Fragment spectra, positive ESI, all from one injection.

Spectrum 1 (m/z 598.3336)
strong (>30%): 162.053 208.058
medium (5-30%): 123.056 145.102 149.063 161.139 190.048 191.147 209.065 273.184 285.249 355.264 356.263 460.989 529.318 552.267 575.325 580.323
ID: Ion C31H42F2N7O3+; neutral C31H41F2N7O3, RDBE 14; structure open. RT = 6.5 min.
Peak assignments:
  149.063 C4H7F2N4+
  161.139 C6H17N4O+
  580.323 C31H40F2N7O2+ (H2O lost)

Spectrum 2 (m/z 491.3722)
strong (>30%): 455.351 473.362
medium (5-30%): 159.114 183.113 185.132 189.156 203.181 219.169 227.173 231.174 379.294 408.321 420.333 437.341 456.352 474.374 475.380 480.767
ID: Ion formula C30H51O5+; adduct and structure open. RT = 5.7 min.
Peak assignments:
  185.132 C14H17+
  203.181 C15H23+
  231.174 C16H23O+
  437.341 C30H45O2+ (3 H2O lost)
  455.351 C30H47O3+ (2 H2O lost)
  473.362 C30H49O4+ (H2O lost)

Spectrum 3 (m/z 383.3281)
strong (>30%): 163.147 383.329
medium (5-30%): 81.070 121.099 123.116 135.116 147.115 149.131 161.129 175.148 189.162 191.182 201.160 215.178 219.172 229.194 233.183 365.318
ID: Ion formula C27H43O+; adduct and structure open. RT = 8.5 min.
Peak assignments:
  81.070 C6H9+
  123.116 C9H15+
  135.116 C10H15+
  147.115 C11H15+
  163.147 C12H19+
  175.148 C13H19+
  189.162 C14H21+
  215.178 C16H23+
  219.172 C15H23O+
  229.194 C17H25+
  365.318 C27H41+ (H2O lost)
  383.329 C27H43O+ precursor

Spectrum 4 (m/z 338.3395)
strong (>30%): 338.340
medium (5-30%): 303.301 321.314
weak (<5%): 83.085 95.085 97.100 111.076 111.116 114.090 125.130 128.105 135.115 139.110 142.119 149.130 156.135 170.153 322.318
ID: Ion formula C22H44NO+; adduct and structure open. Likely class: Fatty Acyls. RT = 11.5 min.
Peak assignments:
  83.085 C6H11+
  95.085 C7H11+
  97.100 C7H13+
  111.116 C8H15+
  114.090 C6H12NO+
  128.105 C7H14NO+
  170.153 C10H20NO+
  321.314 C22H41O+ (NH3 lost)
  338.340 C22H44NO+ precursor

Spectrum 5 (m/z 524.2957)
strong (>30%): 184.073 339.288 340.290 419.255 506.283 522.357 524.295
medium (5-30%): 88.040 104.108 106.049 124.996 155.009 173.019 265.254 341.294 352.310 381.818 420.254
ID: Ion C24H47NO9P+, likely [M+H]+ of C24H46NO9P; structure open. Likely class: Glycerophospholipids. RT = 7.9 min.
Peak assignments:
  88.040 C3H6NO2+
  104.108 C5H14NO+
  106.049 C3H8NO3+
  155.009 C3H8O5P+
  184.073 C5H15NO4P+
  265.254 C18H33O+
  339.288 C21H39O3+
  419.255 C21H40O6P+
  506.283 C24H45NO8P+ (H2O lost)
  524.295 C24H47NO9P+ precursor

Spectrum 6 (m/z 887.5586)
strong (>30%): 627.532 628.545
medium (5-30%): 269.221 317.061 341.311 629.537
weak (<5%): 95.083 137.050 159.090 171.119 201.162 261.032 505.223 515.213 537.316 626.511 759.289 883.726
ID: Ion C47H84O13P+, likely [M+H]+ of C47H83O13P; structure open. Likely class: Glycerophospholipids. RT = 10.4 min

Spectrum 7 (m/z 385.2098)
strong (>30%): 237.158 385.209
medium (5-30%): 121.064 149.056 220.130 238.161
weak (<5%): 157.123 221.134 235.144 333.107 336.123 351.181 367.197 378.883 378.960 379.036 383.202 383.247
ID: Ion formula C22H29N2O4+; adduct and structure open. RT = 3.6 min.
Peak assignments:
  121.064 C8H9O+
  149.056 C4H9N2O4+
  157.123 C9H17O2+
  237.158 C13H21N2O2+
  385.209 C22H29N2O4+ precursor

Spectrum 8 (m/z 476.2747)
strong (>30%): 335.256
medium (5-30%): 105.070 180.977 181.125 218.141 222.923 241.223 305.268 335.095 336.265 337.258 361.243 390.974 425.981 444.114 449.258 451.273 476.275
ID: Fragments are those of a lysophosphatidylethanolamine. Mass fits LPE 18:3, C23H42NO7P, as [M+H]+. RT = 6.6 min.
Peak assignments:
  105.070 C8H9+
  305.268 C17H37O4+
  335.256 C21H35O3+
  336.265 C17H39NO3P+
  476.275 C23H43NO7P+ precursor

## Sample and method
Organism: Mus musculus
MS platform: maXis
Study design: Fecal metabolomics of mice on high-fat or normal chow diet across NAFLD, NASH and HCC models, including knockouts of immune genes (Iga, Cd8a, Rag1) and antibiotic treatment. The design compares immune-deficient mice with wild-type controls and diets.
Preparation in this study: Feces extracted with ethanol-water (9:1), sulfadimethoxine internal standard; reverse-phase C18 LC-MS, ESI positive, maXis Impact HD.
Health: NASH,lean, adenomas
Method: reverse phase C18, ESI positive, maXis Impact HD
Time: 11 months
Treatment: normal chow diet
Antibiotics: none
Strain: C57Bl/6
Genotype: wild type
Extract: ethanol-water (9:1)
Material: feces
Title: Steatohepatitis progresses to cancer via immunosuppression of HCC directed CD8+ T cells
